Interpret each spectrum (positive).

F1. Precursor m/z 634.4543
291.232 : 100 = C19H31O2+; 133.085 : 89 = C6H13O3+; 247.205 : 84 = C17H27O+; 617.426 : 40 = C33H61O10+ loss of NH3; 177.112 : 39 = C8H17O4+; 634.454 : 38 = precursor; 89.059 : 30 = C4H9O2+; 165.090 : 26 = C10H13O2+; 292.234 : 23; 121.064 : 21 = C8H9O+
C33H60O10, [M+NH4]+: Nonoxynol-9 or an isomer (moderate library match). CCCCCCCCCc1ccc(OCCOCCOCCOCCOCCOCCOCCOCCOCCO)cc1. (Phenol ethers). Eluted at 452 s.

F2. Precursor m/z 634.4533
291.232 : 100 = C19H31O2+; 247.205 : 91 = C17H27O+; 133.085 : 89 = C6H13O3+; 617.427 : 36 = C33H61O10+ loss of NH3; 177.111 : 35 = C8H17O4+; 89.059 : 34 = C4H9O2+; 634.453 : 33 = precursor; 165.090 : 26 = C10H13O2+; 292.235 : 23; 121.064 : 22 = C8H9O+
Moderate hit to Nonoxynol-9, CCCCCCCCCc1ccc(OCCOCCOCCOCCOCCOCCOCCOCCOCCO)cc1; C33H60O10 as [M+NH4]+. The formula is firmer than the structure. (Benzenoids > Phenol ethers). Eluted at 453 s.

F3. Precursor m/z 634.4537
291.232 : 100 = C19H31O2+; 247.205 : 91 = C17H27O+; 133.085 : 85 = C6H13O3+; 177.112 : 38 = C8H17O4+; 89.059 : 36 = C4H9O2+; 617.427 : 33 = C33H61O10+ loss of NH3; 634.454 : 30 = precursor; 165.091 : 23 = C10H13O2+; 292.235 : 21; 121.064 : 20 = C8H9O+
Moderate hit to Nonoxynol-9, c1cc(CCCCCCCCC)ccc1OCCOCCOCCOCCOCCOCCOCCOCCOCCO; C33H60O10 as [M+NH4]+. The formula is firmer than the structure. Eluted at 455 s.

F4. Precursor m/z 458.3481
247.205 : 100 = C17H27O+; 121.064 : 100 = C8H9O+; 315.180 : 87 = C16H27O6+; 165.090 : 67 = C10H13O2+; 291.231 : 57; 133.085 : 51; 89.059 : 30; 209.117 : 28 = C12H17O3+; 147.080 : 23 = C10H11O+; 248.208 : 18
C25H48NO6+; most likely C25H44O6 as [M+NH4]+. No structure assigned. Likely class: Benzene and substituted derivatives. Eluted at 457 s.
Candidates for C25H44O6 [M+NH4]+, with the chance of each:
43% CCCCCCC(C)(C)c1ccc(OCCOCCOCCOCCOCCO)cc1
11% CCCCCCCCCc1ccc(OCCOCCOCCOCCOCCO)cc1
4% CCCCCC(C)(CC)c1ccc(OCCOCCOCCOCCOCCO)cc1
4% CCC(C)CCC(CC)c1ccc(OCCOCCOCCOCCOCCO)cc1
38% something else

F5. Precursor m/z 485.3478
247.205 : 100 = C17H27O+; 121.064 : 74 = C8H9O+; 291.232 : 53 = C19H31O2+; 165.089 : 49; 133.085 : 40; 89.059 : 37; 248.209 : 24; 147.080 : 22 = C10H11O+; 149.096 : 14 = C10H13O+; 177.114 : 14
C27H49O7+; most likely C27H48O7 as [M+H]+. No structure assigned. Likely class: Phenol ethers. Eluted at 458 s.
Candidates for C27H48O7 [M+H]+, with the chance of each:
44% CCCCCCCCCc1ccc(OCCOCCOCCOCCOCCOCCO)cc1
11% CCCCCCC(C)(C)c1ccc(OCCOCCOCCOCCOCCOCCO)cc1
9% CCCCCCCCCc1ccccc1OCCOCCOCCOCCOCCOCCO
5% CCC(C)CCC(CC)c1ccc(OCCOCCOCCOCCOCCOCCO)cc1
31% something else

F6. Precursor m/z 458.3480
121.064 : 100 = C8H9O+; 247.205 : 97 = C17H27O+; 315.180 : 82 = C16H27O6+; 165.090 : 79 = C10H13O2+; 133.085 : 54; 291.231 : 52; 209.116 : 27 = C12H17O3+; 89.059 : 25; 147.078 : 22; 248.209 : 19
C25H48NO6+; most likely C25H44O6 as [M+NH4]+. No structure assigned. Likely class: Benzene and substituted derivatives. Eluted at 459 s.
Candidates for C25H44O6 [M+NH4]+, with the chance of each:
43% CCCCCCC(C)(C)c1ccc(OCCOCCOCCOCCOCCO)cc1
11% CCCCCCCCCc1ccc(OCCOCCOCCOCCOCCO)cc1
4% CCCCCC(C)(CC)c1ccc(OCCOCCOCCOCCOCCO)cc1
4% CCC(C)CCC(CC)c1ccc(OCCOCCOCCOCCOCCO)cc1
38% something else

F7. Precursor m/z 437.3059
437.305 : 100 = precursor; 419.295 : 20 = C29H39O2+ loss of H2O; 420.299 : 6; 409.312 : 3 = C28H41O2+ loss of CO; 187.147 : 3; 299.199 : 3 = C20H27O2+; 233.153 : 3 = C15H21O2+; 435.286 : 2; 189.127 : 2 = C13H17O+; 191.141 : 2
Ion formula C29H41O3+; adduct and structure open. Eluted at 470 s.

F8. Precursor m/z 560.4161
261.221 : 100 = C18H29O+; 305.247 : 77 = C20H33O2+; 133.085 : 77; 403.233 : 46 = C20H35O8+; 165.090 : 44 = C10H13O2+; 121.064 : 38 = C8H9O+; 543.389 : 36 = C30H55O8+ loss of NH3; 177.112 : 32; 89.059 : 32; 262.226 : 22
C30H58NO8+; most likely C30H54O8 as [M+NH4]+. No structure assigned. Eluted at 470 s.
Candidates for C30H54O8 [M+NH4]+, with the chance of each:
12% CCCCCCCCCCc1ccc(OCCOCCOCCOCCOCCOCCOCCO)cc1 (in silico)
88% something else

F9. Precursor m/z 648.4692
305.247 : 100 = C20H33O2+; 133.085 : 88; 261.221 : 77 = C18H29O+; 177.112 : 47; 648.468 : 40 = precursor; 89.059 : 35; 631.441 : 30 = C34H63O10+ loss of NH3; 165.089 : 30; 306.252 : 26; 121.064 : 22 = C8H9O+
C34H66NO10+; most likely C34H62O10 as [M+NH4]+. No structure assigned. Eluted at 472 s.

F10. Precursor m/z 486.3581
405.315 : 100 = C29H41O+ loss of CH7NO3; 451.320 : 49 = C30H43O3+ loss of H2O + NH3; 406.318 : 38; 423.325 : 24 = C29H43O2+ loss of CH5NO2; 407.332 : 19 = C29H43O+ loss of CH5NO3; 187.148 : 18 = C14H19+; 452.326 : 18; 469.332 : 17 = C30H45O4+ loss of NH3; 219.175 : 17 = C15H23O+; 421.302 : 15
C30H48NO4+; most likely C30H44O4 as [M+NH4]+. No structure assigned. Eluted at 504 s.
Candidates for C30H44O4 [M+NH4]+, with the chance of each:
18% Liquidambaric lactone, CC1(C)CCC23CCC4(C)C5(C)CCC6C(C)(C)C(=O)CCC6(C)C5C5OC5C4(OC2=O)C3C1
82% something else

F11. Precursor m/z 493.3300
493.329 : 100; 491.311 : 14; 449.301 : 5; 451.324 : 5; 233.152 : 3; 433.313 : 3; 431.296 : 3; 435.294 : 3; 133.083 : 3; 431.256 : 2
Unassigned. Eluted at 511 s.

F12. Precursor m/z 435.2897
393.279 : 100 = C27H37O2+ loss of C2H2O; 435.284 : 33 = precursor; 394.284 : 15; 433.272 : 15; 419.295 : 12; 415.260 : 10; 417.276 : 10 = C29H37O2+ loss of H2O; 432.264 : 9; 201.165 : 6 = C15H21+; 419.262 : 6
Ion formula C29H39O3+; adduct and structure open. Eluted at 518 s.

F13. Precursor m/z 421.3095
421.311 : 100 = precursor; 419.295 : 21; 375.267 : 17 = C27H35O+ loss of C2H6O; 403.298 : 9 = C29H39O+ loss of H2O; 199.069 : 6; 401.278 : 5; 253.161 : 5
Level 4: C29H41O2+. Eluted at 544 s.

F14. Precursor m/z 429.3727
165.090 : 100 = C10H13O2+; 205.121 : 28 = C13H17O2+; 191.107 : 20 = C12H15O2+; 429.371 : 15 = precursor; 163.110 : 14; 166.094 : 13; 177.090 : 13 = C11H13O2+; 219.134 : 12; 149.095 : 12 = C10H13O+; 164.083 : 7
Ion formula C29H49O2+; adduct and structure open. Likely class: Prenol lipids. Eluted at 626 s.
Candidates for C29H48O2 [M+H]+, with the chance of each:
26% Cc1c(C)c2c(c(C)c1O)CCC(C)(C=CCC(C)CCCC(C)CCCC(C)C)O2
74% something else

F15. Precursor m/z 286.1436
201.054 : 100 = C12H9O3+ (piece *C(=O)C=CC=Cc1ccc2c(c1)OCO2); 135.042 : 46; 143.047 : 27; 286.142 : 20 = precursor; 171.043 : 15 = C11H7O2+; 115.052 : 13; 173.058 : 10; 151.098 : 9; 228.895 : 6; 159.046 : 6
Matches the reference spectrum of Piperine. Formula C17H19NO3, ion [M+H]+, structure O=C(C=CC=Cc1ccc2c(c1)OCO2)N1CCCCC1. Eluted at 628 s.

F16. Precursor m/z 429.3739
165.091 : 100 = C10H13O2+; 177.091 : 23 = C11H13O2+; 205.123 : 22 = C13H17O2+; 163.111 : 20 = C11H15O+; 149.094 : 17; 429.376 : 15 = precursor; 166.095 : 14; 219.139 : 10 = C14H19O2+; 191.106 : 10 = C12H15O2+; 164.086 : 9
Ion formula C29H49O2+; adduct and structure open. Eluted at 656 s.
Candidates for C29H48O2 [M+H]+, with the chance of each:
26% Cc1c(C)c2c(c(C)c1O)CCC(C)(C=CCC(C)CCCC(C)CCCC(C)C)O2
74% something else

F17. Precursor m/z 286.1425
201.054 : 100 = C12H9O3+ (piece *C(=O)C=CC=Cc1ccc2c(c1)OCO2); 135.044 : 47 = C8H7O2+; 171.043 : 29 = C11H7O2+; 115.054 : 25 = C9H7+; 143.049 : 15 = C10H7O+; 286.143 : 15 = precursor; 202.059 : 13; 284.236 : 8; 228.896 : 7; 173.058 : 7
C17H19NO3, seen as [M+H]+. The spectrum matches Piperine, O=C(C=CC=Cc1ccc2c(c1)OCO2)N1CCCCC1 (MSI level 2). Eluted at 659 s.

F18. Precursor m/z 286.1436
201.054 : 100 = C12H9O3+ (piece *C(=O)C=CC=Cc1ccc2c(c1)OCO2); 135.044 : 60 = C8H7O2+; 143.049 : 25 = C10H7O+; 286.144 : 23 = precursor; 171.045 : 22; 115.053 : 14 = C9H7+; 173.057 : 11; 202.057 : 10; 228.893 : 9; 233.900 : 7
Level 2: Piperine | C17H19NO3 | [M+H]+ | c1c(C=CC=CC(=O)N2CCCCC2)ccc2c1OCO2. Eluted at 660 s.

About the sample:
Source given for the study: food metagenome
Instrument: maXis
Study design: Untargeted metabolomics of diverse complex food samples, including condiments, sauces, spices and sweeteners, extracted with ethanol. The study is a survey of food chemistry with no designed group comparison.
Preparation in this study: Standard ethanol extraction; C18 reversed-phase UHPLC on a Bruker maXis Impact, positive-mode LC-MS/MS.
Extract: ethanol
Method: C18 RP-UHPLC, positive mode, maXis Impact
Material: black soil amendment
Dataset: GFOP - Food - Plate10 complex condiments
Repository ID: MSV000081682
